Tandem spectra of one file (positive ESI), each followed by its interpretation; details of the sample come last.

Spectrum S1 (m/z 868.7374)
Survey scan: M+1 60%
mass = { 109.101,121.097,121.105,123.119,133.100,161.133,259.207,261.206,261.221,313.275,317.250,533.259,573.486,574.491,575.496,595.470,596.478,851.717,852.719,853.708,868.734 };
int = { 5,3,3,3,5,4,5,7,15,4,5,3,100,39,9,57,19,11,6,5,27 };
Assigned ions: 595.470 C39H63O4+, 573.486 C37H65O4+, 261.221 C18H29O+. triacylglycerol; TG 52:6; C55H94O6; [M+NH4]+. Sum composition; the individual chains are not resolved. RT 460 s. Collision energy 20.

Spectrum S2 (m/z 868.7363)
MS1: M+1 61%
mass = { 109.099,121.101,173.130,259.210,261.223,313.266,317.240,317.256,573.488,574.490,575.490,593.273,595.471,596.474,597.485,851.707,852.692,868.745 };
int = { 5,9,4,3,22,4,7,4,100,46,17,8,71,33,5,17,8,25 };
Main product ions: 595.471 C39H63O4+, 573.488 C37H65O4+. Ion formula C55H98NO6+; adduct and structure open. Likely class: Glycerolipids. Confidence 1.00. RT 461 s. Collision energy 20.

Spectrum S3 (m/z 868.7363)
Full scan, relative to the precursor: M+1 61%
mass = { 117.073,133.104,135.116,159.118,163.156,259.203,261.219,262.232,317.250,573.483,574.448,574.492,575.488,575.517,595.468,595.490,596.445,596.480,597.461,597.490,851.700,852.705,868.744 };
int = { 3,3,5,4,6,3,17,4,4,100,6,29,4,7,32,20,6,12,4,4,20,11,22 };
Main product ions: 595.468 C39H63O4+, 573.483 C37H65O4+. Ion formula C55H98NO6+; adduct and structure open. Likely class: Glycerolipids. Confidence 0.99. RT 462 s. Collision energy 20.

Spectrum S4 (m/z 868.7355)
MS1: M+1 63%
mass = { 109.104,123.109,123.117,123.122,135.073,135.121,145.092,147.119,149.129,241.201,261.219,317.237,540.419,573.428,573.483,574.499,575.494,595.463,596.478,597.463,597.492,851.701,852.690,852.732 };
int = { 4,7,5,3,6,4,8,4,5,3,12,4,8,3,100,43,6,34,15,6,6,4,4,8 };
Assigned ions: 597.492 C39H65O4+, 574.499 C33H68NO6+, 573.483 C37H65O4+, 261.219 C18H29O+, 147.119 C11H15+, 123.117 C9H15+. Ion formula C55H98NO6+; adduct and structure open. Likely class: Glycerolipids. Confidence 1.00. RT 463 s. Collision energy 20.

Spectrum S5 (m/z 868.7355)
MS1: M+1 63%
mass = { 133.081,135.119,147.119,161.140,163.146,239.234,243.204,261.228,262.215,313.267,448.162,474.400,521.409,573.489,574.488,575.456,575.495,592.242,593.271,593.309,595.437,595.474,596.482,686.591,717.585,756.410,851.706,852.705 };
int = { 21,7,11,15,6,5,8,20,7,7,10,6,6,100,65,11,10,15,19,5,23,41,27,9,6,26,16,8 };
Fragment formulas: 574.488 C36H64NO4+, 573.489 C37H65O4+. Ion formula C55H98NO6+; adduct and structure open. Likely class: Glycerolipids. Confidence 0.99. RT 463 s. Collision energy 20.

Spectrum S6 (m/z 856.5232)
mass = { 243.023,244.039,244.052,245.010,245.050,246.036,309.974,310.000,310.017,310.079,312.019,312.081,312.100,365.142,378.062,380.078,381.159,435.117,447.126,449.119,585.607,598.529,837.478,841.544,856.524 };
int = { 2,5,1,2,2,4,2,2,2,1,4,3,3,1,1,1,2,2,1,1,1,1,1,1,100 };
Not annotated. RT 468 s. Collision energy 20.

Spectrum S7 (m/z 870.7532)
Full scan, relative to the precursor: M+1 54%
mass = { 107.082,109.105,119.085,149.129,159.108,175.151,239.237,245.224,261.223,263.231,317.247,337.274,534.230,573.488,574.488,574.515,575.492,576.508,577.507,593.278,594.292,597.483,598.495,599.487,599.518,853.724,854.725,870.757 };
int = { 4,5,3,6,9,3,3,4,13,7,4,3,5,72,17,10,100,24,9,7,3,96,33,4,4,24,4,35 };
Assigned ions: 597.483 C39H65O4+, 573.488 C37H65O4+. Ion formula C55H100NO6+; adduct and structure open. Likely class: Glycerolipids. Confidence 0.99. RT 477 s. Collision energy 20.

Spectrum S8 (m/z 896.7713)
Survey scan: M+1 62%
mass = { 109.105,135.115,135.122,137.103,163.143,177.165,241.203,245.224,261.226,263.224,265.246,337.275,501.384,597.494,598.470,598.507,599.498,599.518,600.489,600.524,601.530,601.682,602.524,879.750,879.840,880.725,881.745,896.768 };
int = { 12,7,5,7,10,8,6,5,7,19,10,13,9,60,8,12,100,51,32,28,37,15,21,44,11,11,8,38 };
Fragments: 879.750 C57H99O6+, 600.524 C35H70NO6+, 599.518 C36H71O6+, 599.498 C39H67O4+, 597.494 C39H65O4+, 337.275 C21H37O3+. Ion formula C57H102NO6+; adduct and structure open. Likely class: Glycerolipids. Confidence 0.94. RT 478 s. Collision energy 20.

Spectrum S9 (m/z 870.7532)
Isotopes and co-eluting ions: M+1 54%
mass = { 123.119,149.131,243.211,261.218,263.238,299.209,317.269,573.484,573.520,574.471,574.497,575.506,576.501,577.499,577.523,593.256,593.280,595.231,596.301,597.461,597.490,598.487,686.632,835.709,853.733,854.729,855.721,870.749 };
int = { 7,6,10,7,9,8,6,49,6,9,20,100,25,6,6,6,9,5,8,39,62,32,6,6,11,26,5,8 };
Main product ions: 854.729 C54H96NO6+, 598.487 C38H64NO4+, 597.490 C39H65O4+, 576.501 C36H66NO4+, 575.506 C37H67O4+, 573.484 C37H65O4+. Ion formula C55H100NO6+; adduct and structure open. Likely class: Glycerolipids. Confidence 0.99. RT 478 s. Collision energy 20.

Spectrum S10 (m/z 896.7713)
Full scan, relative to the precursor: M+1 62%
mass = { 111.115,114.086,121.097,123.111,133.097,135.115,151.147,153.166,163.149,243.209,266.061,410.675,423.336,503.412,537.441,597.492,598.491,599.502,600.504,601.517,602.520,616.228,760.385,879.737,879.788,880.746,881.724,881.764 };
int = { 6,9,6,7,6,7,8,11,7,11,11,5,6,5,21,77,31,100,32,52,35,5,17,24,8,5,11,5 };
Assigned ions: 601.517 C39H69O4+, 599.502 C39H67O4+, 597.492 C39H65O4+. Ion formula C57H102NO6+; adduct and structure open. Likely class: Glycerolipids. Confidence 1.00. RT 478 s. Collision energy 20.

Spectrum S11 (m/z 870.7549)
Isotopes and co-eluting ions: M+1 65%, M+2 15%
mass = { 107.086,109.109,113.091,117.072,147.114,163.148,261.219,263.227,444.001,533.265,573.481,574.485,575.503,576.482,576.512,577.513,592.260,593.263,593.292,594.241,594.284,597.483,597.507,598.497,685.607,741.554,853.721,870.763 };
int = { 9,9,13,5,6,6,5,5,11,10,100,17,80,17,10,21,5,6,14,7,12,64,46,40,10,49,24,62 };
Peaks explained: 597.483 C39H65O4+, 575.503 C37H67O4+, 573.481 C37H65O4+. triacylglycerol; TG 52:5; C55H96O6; [M+NH4]+. RT 479 s. Collision energy 20.

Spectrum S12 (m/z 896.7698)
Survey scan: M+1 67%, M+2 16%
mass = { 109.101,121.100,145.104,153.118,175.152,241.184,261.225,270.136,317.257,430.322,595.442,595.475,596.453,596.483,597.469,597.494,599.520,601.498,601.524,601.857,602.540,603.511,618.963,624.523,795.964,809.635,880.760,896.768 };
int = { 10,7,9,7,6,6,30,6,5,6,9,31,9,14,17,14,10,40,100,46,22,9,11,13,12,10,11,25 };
Fragments: 602.540 C35H72NO6+, 601.524 C39H69O4+, 595.475 C39H63O4+. Ion formula C57H102NO6+; adduct and structure open. Likely class: Glycerolipids. Confidence 0.94. RT 483 s. Collision energy 20.

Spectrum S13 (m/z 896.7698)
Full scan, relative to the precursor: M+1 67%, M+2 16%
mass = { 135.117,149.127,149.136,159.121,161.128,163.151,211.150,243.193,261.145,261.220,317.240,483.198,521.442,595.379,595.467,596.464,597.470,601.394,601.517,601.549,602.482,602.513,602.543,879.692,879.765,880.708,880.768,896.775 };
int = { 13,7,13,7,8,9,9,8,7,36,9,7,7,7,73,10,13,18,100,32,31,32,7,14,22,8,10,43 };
Main product ions: 601.517 C39H69O4+, 595.467 C39H63O4+. Ion formula C57H102NO6+; adduct and structure open. Likely class: Glycerolipids. Confidence 0.96. RT 483 s. Collision energy 20.

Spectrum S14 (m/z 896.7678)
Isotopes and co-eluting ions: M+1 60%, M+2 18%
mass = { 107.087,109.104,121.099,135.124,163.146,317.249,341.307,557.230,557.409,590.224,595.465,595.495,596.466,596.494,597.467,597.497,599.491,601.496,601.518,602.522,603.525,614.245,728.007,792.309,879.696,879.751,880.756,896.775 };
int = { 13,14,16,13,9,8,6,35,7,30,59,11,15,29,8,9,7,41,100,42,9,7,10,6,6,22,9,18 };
Fragments: 879.751 C57H99O6+, 601.518 C39H69O4+, 596.494 C35H66NO6+. Ion formula C57H102NO6+; adduct and structure open. Likely class: Glycerolipids. Confidence 0.97. RT 484 s. Collision energy 20.

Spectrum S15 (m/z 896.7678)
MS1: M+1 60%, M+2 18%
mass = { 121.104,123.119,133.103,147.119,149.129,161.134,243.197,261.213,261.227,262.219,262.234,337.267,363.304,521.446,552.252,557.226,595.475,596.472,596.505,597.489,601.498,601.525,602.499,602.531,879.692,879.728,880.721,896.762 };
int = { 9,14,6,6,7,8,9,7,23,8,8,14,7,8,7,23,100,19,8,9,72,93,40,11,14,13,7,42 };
Fragments: 601.525 C39H69O4+, 596.472 C38H62NO4+, 595.475 C39H63O4+. Ion formula C57H102NO6+; adduct and structure open. Likely class: Glycerolipids. Confidence 0.97. RT 484 s. Collision energy 20.

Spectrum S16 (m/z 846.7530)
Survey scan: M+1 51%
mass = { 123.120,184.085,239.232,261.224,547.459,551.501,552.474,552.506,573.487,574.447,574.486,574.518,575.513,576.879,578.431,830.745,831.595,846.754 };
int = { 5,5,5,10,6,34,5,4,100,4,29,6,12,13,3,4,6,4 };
Assigned ions: 574.486 C36H64NO4+, 573.487 C37H65O4+, 551.501 C35H67O4+. Ion formula C53H100NO6+; adduct and structure open. Likely class: Glycerolipids. Confidence 0.99. RT 488 s. Collision energy 20.

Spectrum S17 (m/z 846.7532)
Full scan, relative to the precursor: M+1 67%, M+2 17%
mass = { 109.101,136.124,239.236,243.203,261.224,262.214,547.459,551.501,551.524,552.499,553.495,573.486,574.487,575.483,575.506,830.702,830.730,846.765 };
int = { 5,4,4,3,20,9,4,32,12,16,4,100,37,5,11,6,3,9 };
Main product ions: 575.506 C37H67O4+, 573.486 C37H65O4+, 552.499 C34H66NO4+, 551.501 C35H67O4+, 261.224 C18H29O+, 109.101 C8H13+. Ion formula C53H100NO6+; adduct and structure open. Likely class: Glycerolipids. Confidence 1.00. RT 489 s. Collision energy 20.

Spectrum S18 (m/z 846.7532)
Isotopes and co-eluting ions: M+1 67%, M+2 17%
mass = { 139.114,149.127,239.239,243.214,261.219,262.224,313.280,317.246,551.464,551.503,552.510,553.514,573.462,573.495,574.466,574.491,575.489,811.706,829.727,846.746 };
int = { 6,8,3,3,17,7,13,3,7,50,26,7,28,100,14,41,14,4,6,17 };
Main product ions: 829.727 C53H97O6+, 551.503 C35H67O4+, 551.464 C34H63O5+, 261.219 C18H29O+. Ion formula C53H100NO6+; adduct and structure open. Likely class: Glycerolipids. Confidence 1.00. RT 489 s. Collision energy 20.

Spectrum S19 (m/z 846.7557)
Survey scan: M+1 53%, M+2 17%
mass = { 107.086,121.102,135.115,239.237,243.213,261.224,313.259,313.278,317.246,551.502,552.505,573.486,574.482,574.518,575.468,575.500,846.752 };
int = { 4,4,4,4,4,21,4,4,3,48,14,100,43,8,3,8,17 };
Peaks explained: 574.482 C36H64NO4+, 573.486 C37H65O4+, 551.502 C35H67O4+, 261.224 C18H29O+. Ion formula C53H100NO6+; adduct and structure open. Likely class: Glycerolipids. Confidence 1.00. RT 489 s. Collision energy 20.

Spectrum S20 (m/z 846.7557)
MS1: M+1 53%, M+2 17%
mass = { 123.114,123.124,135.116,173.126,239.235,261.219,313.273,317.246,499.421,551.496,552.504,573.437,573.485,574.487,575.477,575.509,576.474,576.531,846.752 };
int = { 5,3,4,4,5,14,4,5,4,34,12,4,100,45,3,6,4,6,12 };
Main product ions: 573.485 C37H65O4+, 261.219 C18H29O+. Ion formula C53H100NO6+; adduct and structure open. Likely class: Glycerolipids. Confidence 1.00. RT 490 s. Collision energy 20.

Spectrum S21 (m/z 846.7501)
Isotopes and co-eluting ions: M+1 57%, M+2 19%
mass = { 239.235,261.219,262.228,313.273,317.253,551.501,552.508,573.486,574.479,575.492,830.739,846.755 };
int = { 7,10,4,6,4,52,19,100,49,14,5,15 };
Peaks explained: 574.479 C36H64NO4+, 573.486 C37H65O4+, 551.501 C35H67O4+. Ion formula C53H100NO6+; adduct and structure open. Likely class: Glycerolipids. Confidence 1.00. RT 490 s. Collision energy 20.

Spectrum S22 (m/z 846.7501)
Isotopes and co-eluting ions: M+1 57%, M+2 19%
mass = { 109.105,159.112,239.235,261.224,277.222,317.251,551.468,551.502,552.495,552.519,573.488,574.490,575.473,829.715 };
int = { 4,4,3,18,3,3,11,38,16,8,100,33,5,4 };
Fragments: 573.488 C37H65O4+, 551.502 C35H67O4+. Level 3: TG 50:3 | C53H96O6 | [M+NH4]+. RT 490 s. Collision energy 20.

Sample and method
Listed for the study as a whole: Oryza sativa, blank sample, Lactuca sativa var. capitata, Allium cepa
Acquired on: Waters Xevo G2 Q-Tof
Sample: organism: Cucurbita pepo var. melopepo; growth med: soil (promix and vermiculite); cultivar: Diner; tissue: leaf, stem
Project: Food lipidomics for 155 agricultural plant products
